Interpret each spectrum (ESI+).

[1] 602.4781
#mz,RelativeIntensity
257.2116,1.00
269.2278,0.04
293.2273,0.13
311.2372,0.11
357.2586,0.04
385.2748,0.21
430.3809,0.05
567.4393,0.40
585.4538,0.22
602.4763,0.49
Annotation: Fragments are those of a diacylglycerol. Mass fits DG 12:0_22:6, C37H60O5, as [M+NH4]+. Elutes at 6.2 min.
Peak assignments: 257.2116: C15H29O3+; 293.2273: C22H29+; 311.2372: C22H31O+; 385.2748: C25H37O3+; 567.4393: C37H59O4+ (H2O + NH3 lost); 585.4538: C37H61O5+ (NH3 lost); 602.4763: precursor

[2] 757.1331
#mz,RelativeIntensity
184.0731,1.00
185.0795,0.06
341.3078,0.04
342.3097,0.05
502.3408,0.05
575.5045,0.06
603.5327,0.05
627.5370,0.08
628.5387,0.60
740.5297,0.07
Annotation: Unassigned. Elutes at 6.2 min.

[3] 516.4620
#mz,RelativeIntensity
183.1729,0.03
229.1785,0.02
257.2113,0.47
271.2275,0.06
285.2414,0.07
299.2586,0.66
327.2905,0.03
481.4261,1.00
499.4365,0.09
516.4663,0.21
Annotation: diacylglycerol; DG 12:0_15:0; C30H58O5; [M+NH4]+. Elutes at 6.2 min.
Peak assignments: 257.2113: C15H29O3+; 271.2275: C16H31O3+; 299.2586: C18H35O3+; 481.4261: C30H57O4+ (H2O + NH3 lost); 499.4365: C30H59O5+ (NH3 lost); 516.4663: precursor

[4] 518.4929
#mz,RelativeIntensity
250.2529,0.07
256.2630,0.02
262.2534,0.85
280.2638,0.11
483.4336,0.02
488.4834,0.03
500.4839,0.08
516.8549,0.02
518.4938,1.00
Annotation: Composition C34H64NO2+; not identified further. Elutes at 6.2 min.
Peak assignments: 250.2529: C17H32N+; 262.2534: C18H32N+; 280.2638: C18H34NO+; 500.4839: C34H62NO+ (H2O lost); 518.4938: precursor

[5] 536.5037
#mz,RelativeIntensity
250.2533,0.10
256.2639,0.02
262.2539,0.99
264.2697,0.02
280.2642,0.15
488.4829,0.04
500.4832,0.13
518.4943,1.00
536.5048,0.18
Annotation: Likely formula C34H65NO3 ([M+H]+, ion C34H66NO3+). Elutes at 6.3 min.
Peak assignments: 250.2533: C17H32N+; 262.2539: C18H32N+; 280.2642: C18H34NO+; 500.4832: C34H62NO+ (2 H2O lost); 518.4943: C34H64NO2+ (H2O lost); 536.5048: precursor

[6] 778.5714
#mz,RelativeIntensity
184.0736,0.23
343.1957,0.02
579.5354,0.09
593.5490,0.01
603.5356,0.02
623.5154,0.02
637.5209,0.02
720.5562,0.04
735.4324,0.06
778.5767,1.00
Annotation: Formula only (level 4): ion C45H81NO7P+; adduct uncertain. Elutes at 6.3 min.
Peak assignments: 184.0736: C5H15NO4P+; 579.5354: C37H71O4+; 593.5490: C38H73O4+; 603.5356: C39H71O4+; 623.5154: C38H72O4P+; 778.5767: precursor

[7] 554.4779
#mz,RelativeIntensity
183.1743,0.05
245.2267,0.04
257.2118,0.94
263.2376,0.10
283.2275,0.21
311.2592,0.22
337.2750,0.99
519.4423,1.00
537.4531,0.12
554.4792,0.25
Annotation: [M+NH4]+ of DG 12:0_18:2, C33H60O5 (rule-based lipid annotation). Elutes at 6.3 min.
Peak assignments: 183.1743: C12H23O+; 245.2267: C18H29+; 257.2118: C15H29O3+; 263.2376: C18H31O+; 283.2275: C17H31O3+; 311.2592: C19H35O3+; 337.2750: C21H37O3+; 519.4423: C33H59O4+ (H2O + NH3 lost); 537.4531: C33H61O5+ (NH3 lost); 554.4792: precursor

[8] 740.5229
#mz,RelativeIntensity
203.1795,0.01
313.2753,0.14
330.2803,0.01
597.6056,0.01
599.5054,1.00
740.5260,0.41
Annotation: Fragments are those of a phosphatidylethanolamine. Mass fits PE 36:4, C41H74NO8P, as [M+H]+. Only the total of carbons and double bonds is known. Elutes at 6.3 min.
Peak assignments: 313.2753: C19H37O3+; 599.5054: C39H67O4+; 740.5260: precursor

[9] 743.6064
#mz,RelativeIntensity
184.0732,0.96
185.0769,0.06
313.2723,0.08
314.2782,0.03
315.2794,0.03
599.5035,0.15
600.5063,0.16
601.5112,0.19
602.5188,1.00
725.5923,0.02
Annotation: Level 3: SM 37:2;O2 | C42H83N2O6P | [M+H]+. Elutes at 6.3 min.
Peak assignments: 184.0732: C5H15NO4P+

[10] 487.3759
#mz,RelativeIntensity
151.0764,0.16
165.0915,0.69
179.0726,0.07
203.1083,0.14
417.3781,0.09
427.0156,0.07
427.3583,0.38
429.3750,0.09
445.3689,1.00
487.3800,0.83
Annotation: Composition C31H51O4+; not identified further. Likely class: Prenol lipids. Elutes at 6.4 min.
Peak assignments: 151.0764: C9H11O2+; 165.0915: C10H13O2+; 203.1083: C13H15O2+; 427.3583: C29H47O2+ (C2H4O2 lost); 429.3750: C29H49O2+ (C2H2O2 lost); 445.3689: C29H49O3+ (C2H2O lost); 487.3800: precursor

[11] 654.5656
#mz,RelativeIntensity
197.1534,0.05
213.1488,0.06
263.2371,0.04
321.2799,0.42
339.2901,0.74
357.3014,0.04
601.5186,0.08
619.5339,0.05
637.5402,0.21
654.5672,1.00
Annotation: Likely formula C39H72O6 ([M+NH4]+, ion C39H76NO6+). Likely class: Fatty Acyls. Elutes at 6.4 min.
Peak assignments: 197.1534: C12H21O2+; 213.1488: C12H21O3+; 263.2371: C18H31O+; 321.2799: C21H37O2+; 339.2901: C21H39O3+; 357.3014: C21H41O4+; 601.5186: C39H69O4+ (2 H2O + NH3 lost); 619.5339: C39H71O5+ (H2O + NH3 lost); 637.5402: C39H73O6+ (NH3 lost); 654.5672: precursor
Structure candidates for C39H72O6 [M+NH4]+, most likely first: CCCCCCCCC1OC1CCCCCCCC(=O)OCC(C)OC(=O)CCCCCCCC1OC1CCCCCCCC: 21%; CCCCCCCCC1OC1CCCCCCCC(=O)OCCCOC(=O)CCCCCCCC1OC1CCCCCCCC: 18%; CCCCCCC(O)CC=CCCCCCCCC(=O)OCCCOC(=O)CCCCCCCC=CCC(O)CCCCCC: 5%; none of these: 56%

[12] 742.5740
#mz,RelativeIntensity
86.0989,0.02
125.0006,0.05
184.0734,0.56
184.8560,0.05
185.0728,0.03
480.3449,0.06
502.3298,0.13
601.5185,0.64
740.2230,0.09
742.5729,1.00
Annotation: ether phosphatidylcholine; PC O-34:3; C42H80NO7P; [M+H]+. Elutes at 6.4 min.
Peak assignments: 125.0006: C2H6O4P+; 184.0734: C5H15NO4P+; 480.3449: C24H51NO6P+; 502.3298: C26H49NO6P+; 601.5185: C39H69O4+; 742.5729: precursor

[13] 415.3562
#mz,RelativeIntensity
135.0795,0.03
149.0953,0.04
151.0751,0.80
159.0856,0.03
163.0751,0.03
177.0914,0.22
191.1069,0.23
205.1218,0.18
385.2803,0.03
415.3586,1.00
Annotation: Composition C28H47O2+; not identified further. Elutes at 6.5 min.
Peak assignments: 151.0751: C9H11O2+; 177.0914: C11H13O2+; 191.1069: C12H15O2+; 205.1218: C13H17O2+; 415.3586: precursor

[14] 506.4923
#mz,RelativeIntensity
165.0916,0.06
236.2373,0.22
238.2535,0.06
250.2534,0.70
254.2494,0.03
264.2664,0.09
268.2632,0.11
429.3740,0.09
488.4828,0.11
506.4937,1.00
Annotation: Likely formula C33H65NO3 ([M+H-H2O]+, ion C33H64NO2+). Elutes at 6.5 min.
Peak assignments: 165.0916: C10H13O2+; 236.2373: C16H30N+; 238.2535: C16H32N+; 250.2534: C17H32N+; 254.2494: C16H32NO+; 268.2632: C17H34NO+; 488.4828: C33H62NO+ (H2O lost); 506.4937: precursor

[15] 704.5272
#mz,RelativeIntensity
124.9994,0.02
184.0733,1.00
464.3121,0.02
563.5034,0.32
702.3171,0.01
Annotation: Composition C38H75NO8P+; not identified further. Elutes at 6.5 min.
Peak assignments: 184.0733: C5H15NO4P+; 563.5034: C36H67O4+

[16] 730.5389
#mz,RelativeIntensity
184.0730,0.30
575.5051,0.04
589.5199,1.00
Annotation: Composition C40H77NO8P+; not identified further. Likely class: Glycerophospholipids. Elutes at 6.5 min.
Peak assignments: 184.0730: C5H15NO4P+; 589.5199: C38H69O4+

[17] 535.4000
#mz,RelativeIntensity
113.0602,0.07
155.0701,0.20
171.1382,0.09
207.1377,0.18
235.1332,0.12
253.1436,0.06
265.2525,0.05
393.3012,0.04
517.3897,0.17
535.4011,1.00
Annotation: Best ion formula, uncertain: C32H55O6+. Elutes at 6.5 min.
Peak assignments: 113.0602: C6H9O2+; 155.0701: C8H11O3+; 171.1382: C10H19O2+; 207.1377: C13H19O2+; 235.1332: C14H19O3+; 253.1436: C14H21O4+; 265.2525: C18H33O+; 393.3012: C24H41O4+; 517.3897: C32H53O5+ (H2O lost); 535.4011: precursor

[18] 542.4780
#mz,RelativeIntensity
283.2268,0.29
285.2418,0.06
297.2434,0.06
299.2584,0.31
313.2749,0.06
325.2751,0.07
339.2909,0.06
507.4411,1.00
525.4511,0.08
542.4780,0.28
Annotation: Head-group and chain ions give diacylglycerol: DG 14:1_15:0, C32H60O5, [M+NH4]+. Chain lengths come from the fragments; sn-positions and double-bond positions are open. Elutes at 6.5 min.
Peak assignments: 283.2268: C17H31O3+; 285.2418: C17H33O3+; 297.2434: C18H33O3+; 299.2584: C18H35O3+; 313.2749: C19H37O3+; 325.2751: C20H37O3+; 339.2909: C21H39O3+; 507.4411: C32H59O4+ (H2O + NH3 lost); 525.4511: C32H61O5+ (NH3 lost); 542.4780: precursor

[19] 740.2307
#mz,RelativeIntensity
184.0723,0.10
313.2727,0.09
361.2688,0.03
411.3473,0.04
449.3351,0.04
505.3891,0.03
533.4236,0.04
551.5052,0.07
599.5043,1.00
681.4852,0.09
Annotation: Unassigned. Elutes at 6.5 min.

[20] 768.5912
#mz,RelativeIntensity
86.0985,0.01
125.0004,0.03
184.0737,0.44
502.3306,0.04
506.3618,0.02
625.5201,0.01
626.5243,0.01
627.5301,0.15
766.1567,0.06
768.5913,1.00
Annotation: Level 3: PC O-36:4 | C44H82NO7P | [M+H]+. Elutes at 6.5 min.
Peak assignments: 125.0004: C2H6O4P+; 184.0737: C5H15NO4P+; 502.3306: C26H49NO6P+; 506.3618: C26H53NO6P+; 768.5913: precursor

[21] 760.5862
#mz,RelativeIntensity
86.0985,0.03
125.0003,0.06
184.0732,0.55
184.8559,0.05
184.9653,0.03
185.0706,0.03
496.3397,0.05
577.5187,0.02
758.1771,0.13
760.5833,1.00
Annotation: Level 3: PC 34:1 | C42H82NO8P | [M+H]+. Elutes at 6.6 min.
Peak assignments: 125.0003: C2H6O4P+; 184.0732: C5H15NO4P+; 496.3397: C24H51NO7P+; 577.5187: C37H69O4+; 760.5833: precursor

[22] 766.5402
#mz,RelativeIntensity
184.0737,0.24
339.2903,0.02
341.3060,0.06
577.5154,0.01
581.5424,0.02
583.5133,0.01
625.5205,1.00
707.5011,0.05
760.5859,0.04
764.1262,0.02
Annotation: Composition C43H77NO8P+; not identified further. Likely class: Glycerophospholipids. Elutes at 6.6 min.
Peak assignments: 184.0737: C5H15NO4P+; 341.3060: C21H41O3+; 625.5205: C41H69O4+; 707.5011: C41H72O7P+ (C2H5NO lost)

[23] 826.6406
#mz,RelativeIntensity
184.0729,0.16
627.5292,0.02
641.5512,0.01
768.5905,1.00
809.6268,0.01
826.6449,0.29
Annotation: Unassigned. Elutes at 6.6 min.

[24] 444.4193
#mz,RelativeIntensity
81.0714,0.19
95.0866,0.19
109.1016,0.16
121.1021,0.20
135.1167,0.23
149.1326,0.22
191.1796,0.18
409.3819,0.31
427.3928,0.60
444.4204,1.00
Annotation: Likely formula C30H50O ([M+NH4]+, ion C30H54NO+). Elutes at 6.6 min.
Peak assignments: 95.0866: C7H11+; 109.1016: C8H13+; 121.1021: C9H13+; 135.1167: C10H15+; 149.1326: C11H17+; 191.1796: C14H23+; 409.3819: C30H49+ (H2O + NH3 lost); 427.3928: C30H51O+ (NH3 lost); 444.4204: precursor

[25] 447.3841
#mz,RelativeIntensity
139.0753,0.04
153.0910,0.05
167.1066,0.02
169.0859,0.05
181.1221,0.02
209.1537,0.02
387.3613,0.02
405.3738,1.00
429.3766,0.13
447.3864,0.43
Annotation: Composition C29H51O3+; not identified further. Elutes at 6.6 min.
Peak assignments: 139.0753: C8H11O2+; 153.0910: C9H13O2+; 169.0859: C9H13O3+; 405.3738: C27H49O2+ (C2H2O lost); 429.3766: C29H49O2+ (H2O lost); 447.3864: precursor

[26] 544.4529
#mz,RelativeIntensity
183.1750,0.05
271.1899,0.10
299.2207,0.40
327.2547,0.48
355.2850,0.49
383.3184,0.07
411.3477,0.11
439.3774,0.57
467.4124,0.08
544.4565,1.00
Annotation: Likely formula C31H58O6 ([M+NH4]+, ion C31H62NO6+). Likely class: Glycerolipids. Elutes at 6.6 min.
Peak assignments: 183.1750: C12H23O+; 271.1899: C15H27O4+; 299.2207: C17H31O4+; 327.2547: C19H35O4+; 355.2850: C21H39O4+; 383.3184: C23H43O4+; 411.3477: C25H47O4+; 439.3774: C27H51O4+; 467.4124: C29H55O4+ (C2H7NO2 lost); 544.4565: precursor

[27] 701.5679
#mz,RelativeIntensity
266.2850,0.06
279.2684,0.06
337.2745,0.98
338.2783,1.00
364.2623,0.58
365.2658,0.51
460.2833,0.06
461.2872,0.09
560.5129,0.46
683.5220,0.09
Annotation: Unassigned. Elutes at 6.6 min.

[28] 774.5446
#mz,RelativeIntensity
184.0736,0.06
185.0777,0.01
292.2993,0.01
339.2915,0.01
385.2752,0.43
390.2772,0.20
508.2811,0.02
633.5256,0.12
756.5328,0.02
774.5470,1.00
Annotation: Composition C45H77NO7P+; not identified further. Likely class: Glycerophospholipids. Elutes at 6.6 min.
Peak assignments: 184.0736: C5H15NO4P+; 385.2752: C25H37O3+; 390.2772: C20H41NO4P+; 508.2811: C27H43NO6P+; 633.5256: C43H69O3+; 756.5328: C45H75NO6P+ (H2O lost); 774.5470: precursor

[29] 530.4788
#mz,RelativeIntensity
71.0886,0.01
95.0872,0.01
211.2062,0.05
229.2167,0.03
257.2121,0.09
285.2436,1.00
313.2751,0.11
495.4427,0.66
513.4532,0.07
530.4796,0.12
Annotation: Head-group and chain ions give diacylglycerol: DG 14:0_14:0, C31H60O5, [M+NH4]+. Elutes at 6.6 min.
Peak assignments: 211.2062: C14H27O+; 257.2121: C15H29O3+; 285.2436: C17H33O3+; 313.2751: C19H37O3+; 495.4427: C31H59O4+ (H2O + NH3 lost); 513.4532: C31H61O5+ (NH3 lost); 530.4796: precursor

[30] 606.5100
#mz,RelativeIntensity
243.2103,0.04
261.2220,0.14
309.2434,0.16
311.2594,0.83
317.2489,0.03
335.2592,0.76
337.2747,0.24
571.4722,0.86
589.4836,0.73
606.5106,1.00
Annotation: Level 3: DG 16:1_18:3 | C37H64O5 | [M+NH4]+. Elutes at 6.7 min.
Peak assignments: 243.2103: C18H27+; 261.2220: C18H29O+; 309.2434: C19H33O3+; 311.2594: C19H35O3+; 335.2592: C21H35O3+; 337.2747: C21H37O3+; 571.4722: C37H63O4+ (H2O + NH3 lost); 589.4836: C37H65O5+ (NH3 lost); 606.5106: precursor

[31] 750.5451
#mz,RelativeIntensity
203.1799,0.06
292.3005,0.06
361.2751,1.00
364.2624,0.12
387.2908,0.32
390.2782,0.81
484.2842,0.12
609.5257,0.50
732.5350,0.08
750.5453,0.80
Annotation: Likely formula C43H76NO7P ([M+H]+, ion C43H77NO7P+). Elutes at 6.7 min.
Peak assignments: 203.1799: C15H23+; 292.3005: C20H38N+; 361.2751: C23H37O3+; 387.2908: C25H39O3+; 484.2842: C25H43NO6P+; 609.5257: C41H69O3+; 732.5350: C43H75NO6P+ (H2O lost); 750.5453: precursor

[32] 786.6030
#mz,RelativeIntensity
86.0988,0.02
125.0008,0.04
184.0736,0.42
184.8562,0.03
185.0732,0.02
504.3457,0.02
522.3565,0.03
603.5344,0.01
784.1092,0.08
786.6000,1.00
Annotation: [M+H]+ of PC 36:2, C44H84NO8P (rule-based lipid annotation). Elutes at 6.7 min.
Peak assignments: 125.0008: C2H6O4P+; 184.0736: C5H15NO4P+; 522.3565: C26H53NO7P+; 786.6000: precursor

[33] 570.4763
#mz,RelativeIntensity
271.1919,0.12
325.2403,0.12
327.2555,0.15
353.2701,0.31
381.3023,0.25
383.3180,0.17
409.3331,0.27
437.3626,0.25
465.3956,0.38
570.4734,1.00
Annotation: Likely formula C33H60O6 ([M+NH4]+, ion C33H64NO6+). Likely class: Glycerolipids. Elutes at 6.7 min.
Peak assignments: 271.1919: C15H27O4+; 327.2555: C19H35O4+; 353.2701: C21H37O4+; 381.3023: C23H41O4+; 383.3180: C23H43O4+; 409.3331: C25H45O4+; 437.3626: C27H49O4+; 465.3956: C29H53O4+; 570.4734: precursor

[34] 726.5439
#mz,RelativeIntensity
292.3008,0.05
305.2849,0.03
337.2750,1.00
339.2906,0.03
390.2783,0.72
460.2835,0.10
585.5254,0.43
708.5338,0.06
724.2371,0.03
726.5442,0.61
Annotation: [M+H]+ of PE O-36:4, C41H76NO7P. Elutes at 6.7 min.
Peak assignments: 292.3008: C20H38N+; 337.2750: C21H37O3+; 460.2835: C23H43NO6P+; 585.5254: C39H69O3+; 708.5338: C41H75NO6P+ (H2O lost); 726.5442: precursor

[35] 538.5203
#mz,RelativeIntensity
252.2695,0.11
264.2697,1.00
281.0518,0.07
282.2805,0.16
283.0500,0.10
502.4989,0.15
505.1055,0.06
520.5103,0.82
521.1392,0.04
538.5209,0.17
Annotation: Head-group and chain ions give ceramide: Cer 18:1;O2/16:0, C34H67NO3, [M+H]+. Double-bond positions are not determined. Elutes at 6.8 min.
Peak assignments: 252.2695: C17H34N+; 264.2697: C18H34N+; 282.2805: C18H36NO+; 502.4989: C34H64NO+ (2 H2O lost); 520.5103: C34H66NO2+ (H2O lost); 538.5209: precursor

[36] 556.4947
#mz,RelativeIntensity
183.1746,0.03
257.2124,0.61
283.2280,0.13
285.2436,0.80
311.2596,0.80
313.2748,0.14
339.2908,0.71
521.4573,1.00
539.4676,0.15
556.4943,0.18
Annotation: [M+NH4]+ of DG 30:1, C33H62O5 (rule-based lipid annotation). Elutes at 6.8 min.
Peak assignments: 257.2124: C15H29O3+; 283.2280: C17H31O3+; 285.2436: C17H33O3+; 311.2596: C19H35O3+; 313.2748: C19H37O3+; 339.2908: C21H39O3+; 521.4573: C33H61O4+ (H2O + NH3 lost); 539.4676: C33H63O5+ (NH3 lost); 556.4943: precursor

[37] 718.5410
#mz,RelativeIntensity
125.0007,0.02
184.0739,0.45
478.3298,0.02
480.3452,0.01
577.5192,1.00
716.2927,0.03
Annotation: Composition C39H77NO8P+; not identified further. Likely class: Glycerophospholipids. Elutes at 6.8 min.
Peak assignments: 184.0739: C5H15NO4P+; 577.5192: C37H69O4+

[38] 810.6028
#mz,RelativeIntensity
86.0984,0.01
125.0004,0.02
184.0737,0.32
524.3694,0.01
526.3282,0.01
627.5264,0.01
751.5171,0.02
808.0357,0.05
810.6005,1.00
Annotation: Fragments are those of a phosphatidylcholine. Mass fits PC 38:4, C46H84NO8P, as [M+H]+. Elutes at 6.8 min.
Peak assignments: 125.0004: C2H6O4P+; 184.0737: C5H15NO4P+; 524.3694: C26H55NO7P+; 810.6005: precursor

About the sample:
Sample origin: Homo sapiens
Method: QTOF positive mode
Material: white subcutaneous adipose tissue
Data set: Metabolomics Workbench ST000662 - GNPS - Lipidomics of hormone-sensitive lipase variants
